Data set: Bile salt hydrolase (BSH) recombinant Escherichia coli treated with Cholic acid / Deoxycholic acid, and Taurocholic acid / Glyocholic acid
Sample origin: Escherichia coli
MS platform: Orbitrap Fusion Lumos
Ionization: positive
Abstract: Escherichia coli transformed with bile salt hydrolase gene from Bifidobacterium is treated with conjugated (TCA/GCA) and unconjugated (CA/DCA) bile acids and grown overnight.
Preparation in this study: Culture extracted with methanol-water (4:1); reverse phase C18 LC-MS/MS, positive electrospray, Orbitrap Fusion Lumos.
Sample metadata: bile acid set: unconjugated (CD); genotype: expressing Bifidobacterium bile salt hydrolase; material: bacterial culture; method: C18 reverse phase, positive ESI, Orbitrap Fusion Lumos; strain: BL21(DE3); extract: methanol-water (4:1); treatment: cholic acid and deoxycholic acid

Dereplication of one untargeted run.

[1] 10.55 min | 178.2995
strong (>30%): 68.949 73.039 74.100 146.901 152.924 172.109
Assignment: Unassigned.

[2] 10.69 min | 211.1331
strong (>30%): 123.080 [C8H11O+ (C4H8O2 lost)] 153.091 [C9H13O2+ (C3H6O lost)] 211.133 [precursor]
medium (5-30%): 70.065 107.085 [C8H11+] 111.044 [C6H7O2+] 125.096 [C8H13O+ (C4H6O2 lost)] 151.112 [C10H15O+ (C2H4O2 lost)] 165.127 [C11H17O+ (CH2O2 lost)] 193.122 [C12H17O2+ (H2O lost)]
weak (<5%): 55.054 67.054 69.070 [C5H9+] 71.049 [C4H7O+] 81.070 [C6H9+] 86.096 93.070 95.085 [C7H11+] 98.060 109.065 [C7H9O+] 109.101 [C8H13+] 111.080 [C7H11O+] 119.086 123.117 [C9H15+ (C3H4O3 lost)] 127.075 [C7H11O2+ (C5H8O lost)] 141.091 [C8H13O2+ (C4H6O lost)] 147.116
Assignment: The ion is C12H19O3+.

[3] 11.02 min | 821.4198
strong (>30%): 821.419 [precursor]
medium (5-30%): 183.149 [C10H19N2O+] 185.092 [C8H13N2O3+] 337.223 [C17H29N4O3+] 429.213 457.208 793.424 [C40H57N8O9+ (CO lost)]
weak (<5%): 127.086 [C6H11N2O+] 155.081 [C7H11N2O2+] 167.081 [C8H11N2O2+] 172.112 [C12H14N+] 195.076 [C9H11N2O3+] 213.087 [C9H13N2O4+] 217.133 [C13H17N2O+] 240.171 [C12H22N3O2+] 245.129 [C14H17N2O2+] 252.134 [C12H18N3O3+] 310.140 [C14H20N3O5+] 315.134 327.166 332.160 [C17H22N3O4+] 365.218 367.161 [C16H23N4O6+] 411.203 464.214 [C21H30N5O7+] 525.271 554.262 565.277 [C29H37N6O6+] 577.298 [C27H41N6O8+] 583.292 [C34H39N4O5+] 593.272 611.282 [C30H39N6O8+] 662.330 708.335 [C35H46N7O9+] 775.413 [C40H55N8O8+ (CH2O2 lost)] 803.409 [C41H55N8O9+ (H2O lost)]
Assignment: Likely formula C41H56N8O10 ([M+H]+, ion C41H57N8O10+).

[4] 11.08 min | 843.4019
strong (>30%): 843.401 [precursor]
medium (5-30%): 148.079 148.085 603.327 771.416
weak (<5%): 117.094 148.057 148.063 148.068 148.074 148.090 148.096 148.101 148.107 148.122 151.855 173.047 183.238 187.240 188.860 205.098 241.738 252.060 256.968 276.154 283.859 359.206 457.184 499.780 546.008 615.648 617.528 695.838 793.497 799.411 [C40H56N8NaO8+ (CO2 lost)] 806.467
Assignment: Likely formula C41H56N8O10 ([M+Na]+, ion C41H56N8NaO10+). This ion alone may not settle the call.

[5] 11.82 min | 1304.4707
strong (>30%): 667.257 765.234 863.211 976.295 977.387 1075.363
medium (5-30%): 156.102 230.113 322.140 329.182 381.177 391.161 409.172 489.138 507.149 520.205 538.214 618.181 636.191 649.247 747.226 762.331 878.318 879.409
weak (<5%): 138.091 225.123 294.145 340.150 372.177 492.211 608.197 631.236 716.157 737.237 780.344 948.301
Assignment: No confident match or formula.

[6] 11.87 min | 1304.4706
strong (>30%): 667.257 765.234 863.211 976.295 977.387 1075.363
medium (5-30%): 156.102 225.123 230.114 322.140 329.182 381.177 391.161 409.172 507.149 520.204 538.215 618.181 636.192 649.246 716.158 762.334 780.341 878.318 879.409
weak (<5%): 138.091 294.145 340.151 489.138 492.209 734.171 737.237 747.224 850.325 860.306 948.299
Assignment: Unknown.

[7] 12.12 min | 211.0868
strong (>30%): 211.086 [precursor]
medium (5-30%): 115.054 [C9H7+ (C4H4N2O lost)] 169.076 [C11H9N2+ (C2H2O lost)] 193.076 [C13H9N2+ (H2O lost)]
weak (<5%): 70.065 81.070 86.096 98.060 107.085 109.065 109.101 123.080 123.117 138.128 139.054 [C11H7+ (C2H4N2O lost)] 140.049 [C10H6N+ (C3H5NO lost)] 142.065 [C10H8N+ (C3H3NO lost)] 151.112 153.091 166.065 [C12H8N+ (CH3NO lost)] 167.060 [C11H7N2+ (C2H4O lost)] 168.068 173.982 185.071 [C11H9N2O+ (C2H2 lost)] 192.068 [C13H8N2+•]
Assignment: Likely formula C13H10N2O ([M+H]+, ion C13H11N2O+).
Chance of each structure for C13H10N2O [M+H]+: 1-acetyl beta carboline, CC(=O)c1nccc2c1[nH]c1ccccc12 23%; other 77%

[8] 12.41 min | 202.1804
strong (>30%): 174.185 [C10H24NO+ (CO lost)] 184.170 [C11H22NO+ (H2O lost)] 202.180 [precursor]
medium (5-30%): 57.070 [C4H9+] 62.060 [C2H8NO+] 71.085 [C5H11+] 72.044 [C3H6NO+] 148.077 148.083 156.175 [C10H22N+ (CH2O2 lost)]
weak (<5%): 148.066 148.072 148.088 148.094
Assignment: Likely formula C11H23NO2 ([M+H]+, ion C11H24NO2+). Likely class: Carboxylic acids and derivatives.
Chance of each structure for C11H23NO2 [M+H]+: CCCCCCCCN(C=O)CCO (in silico) 19%; other 81%

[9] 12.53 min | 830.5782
strong (>30%): 335.237 [C24H31O+] 353.248 [C24H33O2+] 371.258 [C24H35O3+] 389.269 [C24H37O4+] 424.306 [C24H42NO5+]
medium (5-30%): 209.023 249.803 253.158 [C18H21O+] 271.169 [C18H23O2+] 297.186 [C20H25O2+] 308.981 317.226 [C24H29+] 335.807 357.376 416.678 814.037
weak (<5%): 100.908 102.850 140.820 205.232 221.131 268.975
Assignment: The ion is C48H80NO10+. This ion alone may not settle the call.

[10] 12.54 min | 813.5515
strong (>30%): 335.237 [C24H31O+] 353.248 [C24H33O2+] 371.258 [C24H35O3+] 389.269 [C24H37O4+]
medium (5-30%): 143.085 [C11H11+] 148.059 148.064 148.070 148.075 148.081 148.087 148.092 148.097 148.103 192.924 209.132 [C16H17+] 235.149 [C18H19+] 271.169 [C18H23O2+] 285.896 300.022 310.751 317.226 [C24H29+] 327.686 383.841 388.085 389.668 467.292 480.045 628.177 732.109 742.308 795.109
weak (<5%): 148.134 159.202 171.117 [C13H15+] 238.214
Assignment: The ion is C48H77O10+. Likely class: Steroids and steroid derivatives.

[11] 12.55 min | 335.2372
strong (>30%): 317.226 [C24H29+ (H2O lost)] 335.237 [precursor]
medium (5-30%): 183.117 [C14H15+] 209.132 [C16H17+] 227.143 [C16H19O+] 235.148 [C18H19+] 253.158 [C18H21O+ (C6H10 lost)]
weak (<5%): 93.070 [C7H9+] 95.085 [C7H11+] 105.070 [C8H9+] 131.085 [C10H11+] 143.085 [C11H11+] 155.085 [C12H11+] 157.101 [C12H13+] 167.085 [C13H11+] 169.101 [C13H13+] 171.117 [C13H15+] 179.085 [C14H11+] 181.101 [C14H13+] 193.101 [C15H13+] 194.109 [C15H14+•] 195.117 [C15H15+] 197.132 [C15H17+] 199.148 [C15H19+] 207.116 [C16H15+] 211.148 [C16H19+] 221.132 [C17H17+] 223.148 [C17H19+] 225.164 [C17H21+] 241.158 [C17H21O+ (C7H10 lost)] 249.164 [C19H21+ (C5H10O lost)] 261.164 [C20H21+ (C4H10O lost)] 263.179 [C20H23+ (C4H8O lost)] 275.179 [C21H23+ (C3H8O lost)] 279.174 [C20H23O+ (C4H8 lost)] 291.211 [C22H27+ (C2H4O lost)]
Assignment: Best ion formula, uncertain: C24H31O+. May be an in-source fragment.

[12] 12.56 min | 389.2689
strong (>30%): 335.237 [C24H31O+ (3 H2O lost)] 353.248 [C24H33O2+ (2 H2O lost)] 371.258 [C24H35O3+ (H2O lost)] 389.269 [precursor]
medium (5-30%): 93.070 [C7H9+] 95.085 [C7H11+] 105.070 [C8H9+] 133.101 [C10H13+] 143.085 [C11H11+] 145.101 [C11H13+] 157.101 [C12H13+] 159.117 [C12H15+] 169.101 [C13H13+] 183.117 [C14H15+] 197.132 [C15H17+] 199.148 [C15H19+] 209.132 [C16H17+] 211.148 [C16H19+] 225.164 [C17H21+] 227.143 [C16H19O+] 235.148 245.154 [C16H21O2+] 253.159 271.169 [C18H23O2+] 311.201 [C21H27O2+ (C3H10O2 lost)] 317.226 [C24H29+ (H8O4 lost)]
weak (<5%): 107.085 [C8H11+] 109.101 [C8H13+] 119.085 [C9H11+] 171.117 [C13H15+] 175.112 [C12H15O+] 185.132 223.148 241.158 [C17H21O+] 297.185 307.242 [C23H31+ (CH6O4 lost)]
Assignment: The ion is C24H37O4+. Likely class: Steroids and steroid derivatives.
